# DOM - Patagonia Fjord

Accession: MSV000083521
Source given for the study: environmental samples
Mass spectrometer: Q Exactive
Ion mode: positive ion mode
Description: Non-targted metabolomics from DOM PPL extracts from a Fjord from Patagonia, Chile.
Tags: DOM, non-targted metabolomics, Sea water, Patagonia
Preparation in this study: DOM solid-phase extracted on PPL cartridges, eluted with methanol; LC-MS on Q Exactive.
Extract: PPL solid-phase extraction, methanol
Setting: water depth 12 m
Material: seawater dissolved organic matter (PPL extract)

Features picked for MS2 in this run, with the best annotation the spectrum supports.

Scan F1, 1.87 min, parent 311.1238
86.0966; I=114 C5H12N+
123.0798; I=62
136.0755; I=305 C8H10NO+ loss of C6H9NO5
153.1023; I=148 C8H13N2O+ loss of C6H6O5
165.0546; I=61 C9H9O3+ loss of C5H10N2O3
182.0811; I=71 C9H12NO3+ loss of C5H7NO3
247.1069; I=99 C13H15N2O3+ loss of CH2O2 + H2O
248.0921; I=92 C13H14NO4+ loss of CH5NO2
265.1179; I=149 C13H17N2O4+ loss of CH2O2
275.1023; I=139 C14H15N2O4+ loss of 2 H2O
275.1382; I=69
276.0857; I=81 C14H14NO5+ loss of H2O + NH3
293.0755; I=78
293.1129; I=492 C14H17N2O5+ loss of H2O
293.1497; I=129
294.0975; I=127 C14H16NO6+ loss of NH3
294.1345; I=79
311.1234; I=999 C14H19N2O6+ precursor
Result: Composition C14H19N2O6+; not identified further.

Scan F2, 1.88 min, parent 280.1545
86.0965; I=9 C5H12N+ loss of C10H10O4
120.0808; I=36 C8H10N+ loss of C7H12O4
134.0961; I=14 C9H12N+ loss of C6H10O4
149.0233; I=16 C8H5O3+ loss of C7H17NO
150.0266; I=13
159.0582; I=7
162.0912; I=7 C10H12NO+ loss of C5H10O3
163.0868; I=9
164.0708; I=9 C9H10NO2+ loss of C6H12O2
178.0858; I=11 C10H12NO2+ loss of C5H10O2
206.1174; I=9 C12H16NO2+ loss of C3H6O2
220.1331; I=13 C13H18NO2+ loss of C2H4O2
234.1490; I=13 C14H20NO2+ loss of CH2O2
262.1050; I=24
262.1450; I=19
262.1803; I=8
263.1011; I=17
280.1549; I=999 C15H22NO4+ precursor
Result: Composition C15H22NO4+; not identified further.

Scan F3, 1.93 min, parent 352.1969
83.0492; I=45 C5H7O+
85.0286; I=80 C4H5O2+
85.0649; I=103 C5H9O+
88.0758; I=234 C4H10NO+
98.0601; I=50 C5H8NO+
99.0441; I=89 C5H7O2+
102.0550; I=129 C4H8NO2+
112.0758; I=53 C6H10NO+
115.0755; I=66 C6H11O2+
132.1018; I=196 C6H14NO2+
142.0862; I=43 C7H12NO2+
143.0702; I=46 C7H11O3+
160.0970; I=69 C7H14NO3+ loss of C8H16O5
174.1124; I=782 C8H16NO3+ loss of C7H14O5
192.1229; I=999 C8H18NO4+ loss of C7H12O4
334.0900; I=54
334.1367; I=58
335.1233; I=78
Result: Composition C15H30NO8+; not identified further. Class: Organooxygen compounds.

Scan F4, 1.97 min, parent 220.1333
83.0491; I=13
86.0599; I=15 C4H8NO+ loss of C9H10O
97.0648; I=29 C6H9O+ loss of C7H9NO
99.0441; I=16 C5H7O2+ loss of C8H11N
111.0438; I=13
115.0752; I=19 C6H11O2+ loss of C7H7N
118.0862; I=334 C5H12NO2+ loss of C8H6
125.0595; I=17 C7H9O2+ loss of C6H9N
127.0389; I=15
147.1039; I=13
170.0811; I=19
174.1273; I=20 C12H16N+ loss of CH2O2
185.0803; I=15
188.0923; I=20
202.0852; I=12
202.1224; I=30 C13H16NO+ loss of H2O
203.0790; I=16
220.1328; I=999 C13H18NO2+ precursor
Result: Composition C13H18NO2+; not identified further.

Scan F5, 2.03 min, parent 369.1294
122.0714; I=76
157.0839; I=68
247.1067; I=77
261.1237; I=84 C14H17N2O3+ loss of C2H4O5
291.0967; I=130 C14H15N2O5+ loss of C2H6O3
305.1093; I=183
306.0977; I=90 C15H16NO6+ loss of CH5NO2
307.1284; I=86 C15H19N2O5+ loss of CH2O3
319.0927; I=133 C15H15N2O6+ loss of CH6O2
323.1237; I=140 C15H19N2O6+ loss of CH2O2
333.1064; I=270
333.1407; I=65
334.0938; I=108
337.1037; I=69 C15H17N2O7+ loss of CH4O
351.1179; I=999 C16H19N2O7+ loss of H2O
351.1593; I=139
352.1019; I=152 C16H18NO8+ loss of NH3
369.1272; I=945 C16H21N2O8+ precursor
Result: Composition C16H21N2O8+; not identified further.

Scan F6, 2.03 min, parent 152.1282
79.0181; I=27
88.0234; I=28
99.0804; I=41 C6H11O+ loss of 2 H2O + NH3
107.0489; I=27
110.0601; I=47
117.0910; I=999 C6H13O2+ loss of H2O + NH3
123.0760; I=37
124.0759; I=43
134.0599; I=127
134.0963; I=21
135.1015; I=389 C6H15O3+ loss of NH3
Result: Likely formula C6H14O3 ([M+NH4]+, ion C6H18NO3+).
Possible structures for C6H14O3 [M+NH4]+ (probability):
Trimethylolpropane, CCC(CO)(CO)CO 25%
1,1'-oxydi-2-propanol, CC(O)COCC(C)O 13%
3-(3-hydroxypropoxy)propan-1-ol, OCCCOCCCO 3%
none of these 59%

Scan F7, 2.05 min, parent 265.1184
86.0965; I=58 C5H12N+ loss of C8H5NO4
149.0958; I=45 C10H13O+ loss of C3H4N2O3
163.0752; I=91 C10H11O2+ loss of C3H6N2O2
164.0832; I=52 C10H12O2+•
177.0907; I=205 C11H13O2+ loss of C2H4N2O2
179.0818; I=48 C9H11N2O2+ loss of C4H6O2
202.0862; I=41 C12H12NO2+ loss of CH5NO2
203.1198; I=37
205.0841; I=72
219.1147; I=49
220.0965; I=69 C12H14NO3+ loss of CH3NO
221.1299; I=38
229.0975; I=130 C13H13N2O2+ loss of 2 H2O
230.0808; I=56 C13H12NO3+ loss of H2O + NH3
247.1081; I=229 C13H15N2O3+ loss of H2O
247.1470; I=43
248.0917; I=126 C13H14NO4+ loss of NH3
265.1182; I=999 C13H17N2O4+ precursor
Result: Composition C13H17N2O4+; not identified further.
Possible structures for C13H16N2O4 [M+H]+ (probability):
COc1ccc(C2=NNC(=O)CC2CO)cc1OC 6%
N=C(CC1CC(=O)NC(=O)C1)C1=C(O)CCCC1=O 4%
Phenylacetylglutamine, NC(=O)CCC(NC(=O)Cc1ccccc1)C(=O)O 3%
none of these 87%

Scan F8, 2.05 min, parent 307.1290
85.0283; I=13
95.0491; I=15
99.0444; I=14
111.0440; I=15
229.0984; I=39
230.1039; I=16
243.1148; I=31
244.0972; I=15
245.1288; I=71 C14H17N2O2+ loss of CH2O3
247.1081; I=16 C13H15N2O3+ loss of C2H4O2
261.1237; I=59 C14H17N2O3+ loss of CH2O2
263.1389; I=30 C14H19N2O3+ loss of CO2
271.1102; I=31
289.0820; I=49
289.1179; I=388 C15H17N2O4+ loss of H2O
289.1537; I=33
290.1029; I=15
307.1295; I=999 C15H19N2O5+ precursor
Result: Composition C15H19N2O5+; not identified further.

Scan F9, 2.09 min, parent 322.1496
84.0446; I=42 C4H6NO+
96.0442; I=38
98.0601; I=60 C5H8NO+
109.0285; I=21
126.0550; I=179 C6H8NO2+ loss of C7H16O6
138.0549; I=999 C7H8NO2+ loss of C6H16O6
144.0655; I=189 C6H10NO3+ loss of C7H14O5
168.0655; I=223 C8H10NO3+ loss of C5H14O5
186.0761; I=193 C8H12NO4+ loss of C5H12O4
290.1237; I=94 C12H20NO7+ loss of CH4O
304.1224; I=48
304.1577; I=22
304.1924; I=20
305.1124; I=25
Result: Likely formula C13H23NO8 ([M+H]+, ion C13H24NO8+). Class: Organooxygen compounds.
Possible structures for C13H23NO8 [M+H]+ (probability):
COC(=O)C(C)OC1C(O)C(CO)OC(OC)C1NC(C)=O 30%
CC(=O)NC1C(OCCCCC(=O)O)OC(CO)C(O)C1O 3%
none of these 67%

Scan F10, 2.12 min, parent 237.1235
86.0966; I=69 C5H12N+ loss of C7H5NO3
88.0394; I=277 C3H6NO2+ loss of C9H11NO
89.0597; I=58
97.0649; I=76 C6H9O+ loss of C6H8N2O2
115.0754; I=585 C6H11O2+ loss of C6H6N2O
120.0808; I=191 C8H10N+ loss of C4H7NO3
122.0601; I=50 C7H8NO+ loss of C5H9NO2
123.0805; I=90
137.0961; I=42 C9H13O+ loss of C3H4N2O2
149.0954; I=44 C10H13O+ loss of C2H4N2O2
175.1229; I=42 C11H15N2+ loss of CH2O3
177.0902; I=86 C11H13O2+ loss of CH4N2O
191.1195; I=58
209.1275; I=41 C11H17N2O2+ loss of CO
219.0760; I=49
219.1133; I=358 C12H15N2O2+ loss of H2O
220.0964; I=57 C12H14NO3+ loss of NH3
237.1220; I=999 C12H17N2O3+ precursor
Result: Composition C12H17N2O3+; not identified further.

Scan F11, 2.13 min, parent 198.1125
120.0443; I=47 C7H6NO+ loss of C3H10O2
122.0599; I=32
123.0678; I=55
151.0627; I=159 C8H9NO2+•
166.0862; I=999 C9H12NO2+ loss of CH4O
198.1110; I=52 C10H16NO3+ precursor
Result: Likely formula C10H15NO3 ([M+H]+, ion C10H16NO3+).

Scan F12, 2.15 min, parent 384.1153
136.0622; I=73 C5H6N5+
162.0773; I=105 C7H8N5+
188.0567; I=44 C8H6N5O+ loss of C6H12O7
192.0515; I=42 C7H6N5O2+ loss of C7H12O6
206.0665; I=57
234.0623; I=93 C9H8N5O3+ loss of C5H10O5
252.0729; I=999 C9H10N5O4+ loss of C5H8O4
303.0875; I=27
348.1100; I=37
349.0922; I=49
366.0819; I=21
366.1186; I=46
366.1592; I=24
367.1075; I=62
384.1184; I=135 C14H18N5O8+ precursor
Result: Level 3: C14H17N5O8 | [M+H]+ | S-N6-succinyladenosine or isomer | O=C(O)CC(Nc1ncnc2c1ncn2C1OC(CO)C(O)C1O)C(=O)O. Class: Nucleosides, nucleotides, and analogues / Purine nucleosides.

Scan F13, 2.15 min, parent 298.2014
80.0497; I=98 C5H6N+
83.0857; I=96 C6H11+
88.0395; I=85 C3H6NO2+
95.0855; I=82 C7H11+
126.0550; I=404 C6H8NO2+ loss of C10H20O2
137.0961; I=137 C9H13O+ loss of C7H15NO3
168.1020; I=342 C9H14NO2+ loss of C7H14O2
170.1172; I=60 C9H16NO2+ loss of C7H12O2
186.1126; I=778 C9H16NO3+ loss of C7H12O
193.1590; I=61 C13H21O+ loss of C3H7NO3
240.1598; I=66 C13H22NO3+ loss of C3H6O
264.1238; I=60
280.0849; I=75
280.1211; I=84
280.1569; I=58
280.1906; I=541 C16H26NO3+ loss of H2O
281.1132; I=69
298.2014; I=999 C16H28NO4+ precursor
Result: Composition C16H28NO4+; not identified further.

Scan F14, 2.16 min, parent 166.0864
89.0598; I=18
90.0631; I=25
103.0755; I=30
104.0787; I=76
120.0443; I=54 C7H6NO+ loss of C2H6O
120.0810; I=83 C8H10N+ loss of CH2O2
122.0599; I=56 C7H8NO+ loss of C2H4O
123.0678; I=62
124.0758; I=204 C7H10NO+ loss of C2H2O
134.0600; I=27 C8H8NO+ loss of CH4O
138.0548; I=38 C7H8NO2+ loss of C2H4
138.0913; I=72 C8H12NO+ loss of CO
142.9779; I=21
148.0394; I=21
148.0754; I=41 C9H10NO+ loss of H2O
148.1120; I=92
151.0628; I=146 C8H9NO2+•
166.0862; I=999 C9H12NO2+ precursor
Result: Composition C9H12NO2+; not identified further.

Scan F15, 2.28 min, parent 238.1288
88.0395; I=999 C3H6NO2+ loss of C6H14O4
89.0598; I=213 C4H9O2+ loss of C5H11NO4
133.0860; I=101 C6H13O3+ loss of C3H7NO3
195.1228; I=165 C8H19O5+ loss of HNCO
220.0971; I=32
Result: Composition C9H20NO6+; not identified further. Class: Carboxylic acids and derivatives.

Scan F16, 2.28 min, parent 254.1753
86.0966; I=9 C5H12N+ loss of C9H12O3
111.0441; I=22 C6H7O2+ loss of C8H17NO
126.0914; I=52 C7H12NO+ loss of C7H12O2
133.1013; I=13 C10H13+ loss of C4H11NO3
150.1278; I=19 C10H16N+ loss of C4H8O3
154.1229; I=27 C9H16NO+ loss of C5H8O2
155.0340; I=14
161.0961; I=10 C11H13O+ loss of C3H11NO2
168.1384; I=173 C10H18NO+ loss of C4H6O2
190.0866; I=9
190.1222; I=13 C12H16NO+ loss of C2H8O2
208.0974; I=12
208.1325; I=18 C12H18NO2+ loss of C2H6O
236.0919; I=37
236.1264; I=15
236.1648; I=82 C14H22NO2+ loss of H2O
237.1232; I=13
254.1752; I=999 C14H24NO3+ precursor
Result: Tentative composition C14H24NO3+.

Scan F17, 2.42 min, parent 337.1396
86.0966; I=20 C5H12N+
120.0808; I=49 C8H10N+
177.1037; I=44
205.0975; I=28 C11H13N2O2+ loss of C5H8O4
273.1195; I=32
275.1391; I=50 C15H19N2O3+ loss of CH2O3
277.1191; I=30 C14H17N2O4+ loss of C2H4O2
287.1030; I=25 C15H15N2O4+ loss of CH6O2
291.0975; I=22 C14H15N2O5+ loss of C2H6O
291.1332; I=56 C15H19N2O4+ loss of CH2O2
293.1499; I=24 C15H21N2O4+ loss of CO2
301.1179; I=85 C16H17N2O4+ loss of 2 H2O
305.1118; I=44
319.0909; I=46
319.1290; I=274 C16H19N2O5+ loss of H2O
319.1656; I=33
320.1166; I=30
337.1399; I=999 C16H21N2O6+ precursor
Result: Composition C16H21N2O6+; not identified further.

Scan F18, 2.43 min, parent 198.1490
84.0809; I=38 C5H10N+ loss of C6H10O2
95.0856; I=11 C7H11+ loss of C4H9NO2
112.0758; I=45 C6H10NO+ loss of C5H10O
114.0913; I=22 C6H12NO+ loss of C5H8O
124.0757; I=14 C7H10NO+ loss of C4H10O
138.0913; I=14 C8H12NO+ loss of C3H8O
138.1278; I=166 C9H16N+ loss of C2H4O2
150.0916; I=13 C9H12NO+ loss of C2H8O
152.0688; I=13
152.1433; I=17 C10H18N+ loss of CH2O2
155.0500; I=10
157.0836; I=136
162.0912; I=9
166.0863; I=47
180.0654; I=28
180.0998; I=16
180.1383; I=53 C11H18NO+ loss of H2O
198.1488; I=999 C11H20NO2+ precursor
Result: Composition C11H20NO2+; not identified further.
Possible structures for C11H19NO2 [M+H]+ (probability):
O=C(O)CC1CCCN2CCCCC12 12%
none of these 88%

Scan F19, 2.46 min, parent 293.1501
86.0964; I=9 C5H12N+
108.0809; I=31 C7H10N+ loss of C8H11NO4
109.0646; I=11 C7H9O+ loss of C8H12N2O3
112.0756; I=9 C6H10NO+ loss of C9H11NO3
123.0803; I=12
124.0754; I=11 C7H10NO+ loss of C8H11NO3
135.0913; I=28 C8H11N2+ loss of C7H10O4
136.0759; I=32 C8H10NO+ loss of C7H11NO3
154.0866; I=25 C8H12NO2+ loss of C7H9NO2
180.1022; I=18 C10H14NO2+ loss of C5H7NO2
231.1122; I=9 C13H15N2O2+ loss of C2H6O2
247.1080; I=15 C13H15N2O3+ loss of C2H6O
247.1451; I=24
261.1229; I=26 C14H17N2O3+ loss of CH4O
263.1392; I=28 C14H19N2O3+ loss of CH2O
275.1027; I=45
275.1388; I=60 C15H19N2O3+ loss of H2O
293.1497; I=999 C15H21N2O4+ precursor
Result: Composition C15H21N2O4+; not identified further.

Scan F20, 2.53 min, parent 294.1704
86.0966; I=22 C5H12N+
99.0443; I=23 C5H7O2+ loss of C11H17NO2
109.0649; I=32 C7H9O+ loss of C9H15NO3
120.0809; I=67 C8H10N+ loss of C8H14O4
137.0598; I=133 C8H9O2+ loss of C8H15NO2
155.0705; I=45 C8H11O3+ loss of C8H13NO
173.0812; I=56 C8H13O4+ loss of C8H11N
191.1178; I=39
203.1066; I=25 C13H15O2+ loss of C3H9NO2
221.1176; I=51 C13H17O3+ loss of C3H7NO
230.0839; I=23
248.0924; I=21
258.0788; I=23
276.0875; I=30
276.1251; I=34
276.1631; I=19
277.0751; I=41
294.1706; I=999 C16H24NO4+ precursor
Result: Composition C16H24NO4+; not identified further.
